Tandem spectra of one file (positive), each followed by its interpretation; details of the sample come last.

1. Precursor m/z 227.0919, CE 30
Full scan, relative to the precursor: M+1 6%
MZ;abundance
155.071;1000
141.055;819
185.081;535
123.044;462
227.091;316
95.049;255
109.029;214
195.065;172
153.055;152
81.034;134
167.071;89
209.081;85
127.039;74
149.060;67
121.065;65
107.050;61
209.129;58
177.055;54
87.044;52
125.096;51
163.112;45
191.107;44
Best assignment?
Composition C11H15O5+; not identified further. Estimated probability 0.98. It comes off at 1.5 min.
Fragment ions: 227.091 precursor; 209.081 C11H13O4+; 195.065 C10H11O4+; 185.081 C9H13O4+; 177.055 C10H9O3+; 167.071 C9H11O3+; 155.071 C8H11O3+; 153.055 C8H9O3+; 149.060 C9H9O2+; 141.055 C7H9O3+; 127.039 C6H7O3+; 125.096 C8H13O+; 123.044 C7H7O2+; 121.065 C8H9O+; 109.029 C6H5O2+; 107.050 C7H7O+; 95.049 C6H7O+; 87.044 C4H7O2+; 81.034 C5H5O+

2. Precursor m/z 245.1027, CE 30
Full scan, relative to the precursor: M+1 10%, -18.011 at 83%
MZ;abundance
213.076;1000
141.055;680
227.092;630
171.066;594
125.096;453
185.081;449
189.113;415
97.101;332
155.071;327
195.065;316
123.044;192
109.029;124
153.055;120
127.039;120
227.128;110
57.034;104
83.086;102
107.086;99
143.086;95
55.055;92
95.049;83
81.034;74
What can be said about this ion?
Tentative composition C11H17O6+. Estimated probability 0.87. It comes off at 1.5 min.
Possible structures for C11H16O6 [M+H]+ (probability): 10% dimethyl 3,3-diacetylpentanedioate, COC(=O)CC(CC(=O)OC)(C(C)=O)C(C)=O; 90% none of these
Fragment ions: 227.092 C11H15O5+; 213.076 C10H13O5+; 195.065 C10H11O4+; 189.113 C9H17O4+; 185.081 C9H13O4+; 171.066 C8H11O4+; 155.071 C8H11O3+; 153.055 C8H9O3+; 141.055 C7H9O3+; 127.039 C6H7O3+; 125.096 C8H13O+; 123.044 C7H7O2+; 109.029 C6H5O2+; 107.086 C8H11+; 97.101 C7H13+; 95.049 C6H7O+; 83.086 C6H11+; 81.034 C5H5O+; 57.034 C3H5O+; 55.055 C4H7+

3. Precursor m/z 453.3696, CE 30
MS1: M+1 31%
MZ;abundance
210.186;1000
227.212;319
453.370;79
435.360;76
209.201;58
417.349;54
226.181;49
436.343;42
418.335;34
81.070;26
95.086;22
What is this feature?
Tentative composition C26H49N2O4+. Estimated probability 0.85. It comes off at 1.5 min.
Fragment ions: 453.370 precursor; 436.343 C26H46NO4+; 435.360 C26H47N2O3+; 417.349 C26H45N2O2+; 227.212 C13H27N2O+; 226.181 C13H24NO2+; 210.186 C13H24NO+; 209.201 C13H25N2+

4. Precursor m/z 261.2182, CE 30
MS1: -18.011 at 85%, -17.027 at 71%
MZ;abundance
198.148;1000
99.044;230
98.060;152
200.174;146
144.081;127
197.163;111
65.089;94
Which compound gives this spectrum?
Composition C13H29N2O3+; not identified further. Another ion of the same compound would help confirm this. Estimated probability 0.93. It comes off at 1.5 min.
Fragment ions: 198.148 C11H20NO2+; 99.044 C5H7O2+; 98.060 C5H8NO+

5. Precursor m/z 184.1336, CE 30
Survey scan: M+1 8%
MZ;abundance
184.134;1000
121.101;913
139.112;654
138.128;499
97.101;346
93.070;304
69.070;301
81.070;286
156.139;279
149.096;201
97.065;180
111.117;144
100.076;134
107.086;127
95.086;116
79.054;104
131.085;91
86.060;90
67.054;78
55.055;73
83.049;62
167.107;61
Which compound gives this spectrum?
Composition C10H18NO2+; not identified further. Estimated probability 1.00. It comes off at 1.5 min.
Fragment ions: 184.134 precursor; 167.107 C10H15O2+; 156.139 C9H18NO+; 149.096 C10H13O+; 139.112 C9H15O+; 138.128 C9H16N+; 131.085 C10H11+; 121.101 C9H13+; 111.117 C8H15+; 107.086 C8H11+; 100.076 C5H10NO+; 97.101 C7H13+; 97.065 C6H9O+; 95.086 C7H11+; 93.070 C7H9+; 86.060 C4H8NO+; 83.049 C5H7O+; 81.070 C6H9+; 79.054 C6H7+; 69.070 C5H9+; 67.054 C5H7+; 55.055 C4H7+

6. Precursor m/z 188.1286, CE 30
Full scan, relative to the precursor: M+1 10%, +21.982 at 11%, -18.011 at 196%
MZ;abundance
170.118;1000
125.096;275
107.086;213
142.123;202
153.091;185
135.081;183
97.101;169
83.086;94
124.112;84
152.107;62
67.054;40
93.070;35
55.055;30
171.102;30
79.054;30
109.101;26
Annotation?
Likely formula C9H17NO3 ([M+H]+, ion C9H18NO3+). Likely class: Fatty Acyls. Estimated probability 0.98. It comes off at 1.5 min.
Possible structures for C9H17NO3 [M+H]+ (probability): 33% 9-amino-9-oxononanoic acid, NC(=O)CCCCCCCC(=O)O; 7% 8-amino-7-oxononanoic acid, CC(N)C(=O)CCCCCC(=O)O; 5% 8-amino-2-methyl-8-oxooctanoic acid, CC(CCCCCC(N)=O)C(=O)O; 55% none of these
Fragment ions: 170.118 C9H16NO2+; 153.091 C9H13O2+; 152.107 C9H14NO+; 142.123 C8H16NO+; 135.081 C9H11O+; 125.096 C8H13O+; 124.112 C8H14N+; 107.086 C8H11+; 97.101 C7H13+; 83.086 C6H11+

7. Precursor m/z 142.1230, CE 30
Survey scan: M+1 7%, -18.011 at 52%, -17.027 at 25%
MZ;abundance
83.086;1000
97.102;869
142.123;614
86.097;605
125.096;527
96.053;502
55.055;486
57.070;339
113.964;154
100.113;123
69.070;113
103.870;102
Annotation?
Composition C8H16NO+; not identified further. Estimated probability 0.99. It comes off at 1.6 min.
Fragment ions: 142.123 precursor; 125.096 C8H13O+; 100.113 C6H14N+; 97.102 C7H13+; 86.097 C5H12N+; 83.086 C6H11+; 69.070 C5H9+; 57.070 C4H9+; 55.055 C4H7+

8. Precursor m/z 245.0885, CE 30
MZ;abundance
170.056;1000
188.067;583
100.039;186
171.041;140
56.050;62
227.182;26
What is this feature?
Likely formula C8H12N4O5 ([M+H]+, ion C8H13N4O5+). Likely class: Carboxylic acids and derivatives. Estimated probability 0.95. It comes off at 1.6 min.
Fragment ions: 188.067 C6H10N3O4+; 171.041 C6H7N2O4+; 170.056 C6H8N3O3+; 100.039 C4H6NO2+; 56.050 C3H6N+

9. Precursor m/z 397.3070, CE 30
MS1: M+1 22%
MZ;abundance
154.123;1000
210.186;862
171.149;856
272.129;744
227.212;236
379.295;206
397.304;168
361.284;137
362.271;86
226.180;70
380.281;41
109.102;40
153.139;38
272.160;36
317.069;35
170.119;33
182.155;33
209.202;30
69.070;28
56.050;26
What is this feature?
Composition C22H41N2O4+; not identified further. Estimated probability 0.97. It comes off at 1.6 min.
Fragment ions: 397.304 precursor; 380.281 C22H38NO4+; 362.271 C22H36NO3+; 227.212 C13H27N2O+; 226.180 C13H24NO2+; 210.186 C13H24NO+; 171.149 C9H19N2O+; 154.123 C9H16NO+; 109.102 C8H13+

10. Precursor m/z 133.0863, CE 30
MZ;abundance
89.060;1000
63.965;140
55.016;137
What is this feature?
Composition C6H13O3+; not identified further. Possibly formed in the source. Estimated probability 1.00. It comes off at 1.7 min.
Fragment ions: 89.060 C4H9O2+

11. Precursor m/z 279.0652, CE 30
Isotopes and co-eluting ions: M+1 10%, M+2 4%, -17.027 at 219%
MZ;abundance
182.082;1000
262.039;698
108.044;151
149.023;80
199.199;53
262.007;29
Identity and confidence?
Likely formula C9H11NO6S ([M+NH4]+, ion C9H15N2O6S+). Likely class: Organic sulfuric acids and derivatives. Estimated probability 1.00. It comes off at 1.7 min.
Possible structures for C9H11NO6S [M+NH4]+ (probability): 21% (4-acetamido-2-methoxyphenyl) hydrogen sulfate, COc1cc(NC(C)=O)ccc1OS(=O)(=O)O; 9% COc1ccc(NC(C)=O)cc1OS(=O)(=O)O (in silico); 4% 2-methoxyacetaminophen sulfate, COc1cc(OS(=O)(=O)O)ccc1NC(C)=O; 66% none of these
Fragment ions: 262.039 C9H12NO6S+; 182.082 C9H12NO3+; 149.023 C8H5O3+; 108.044 C6H6NO+

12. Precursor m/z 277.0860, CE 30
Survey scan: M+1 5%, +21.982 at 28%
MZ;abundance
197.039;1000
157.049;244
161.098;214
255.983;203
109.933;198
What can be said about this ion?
No annotation. It comes off at 1.7 min.

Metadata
Organism: Homo sapiens
Acquired on: Thermo Q Exactive Plus Orbitrap
Run details: material: jejunum lumen supernatant; time: time point 8; method: HILIC, positive mode; factor: Time point 8
Study: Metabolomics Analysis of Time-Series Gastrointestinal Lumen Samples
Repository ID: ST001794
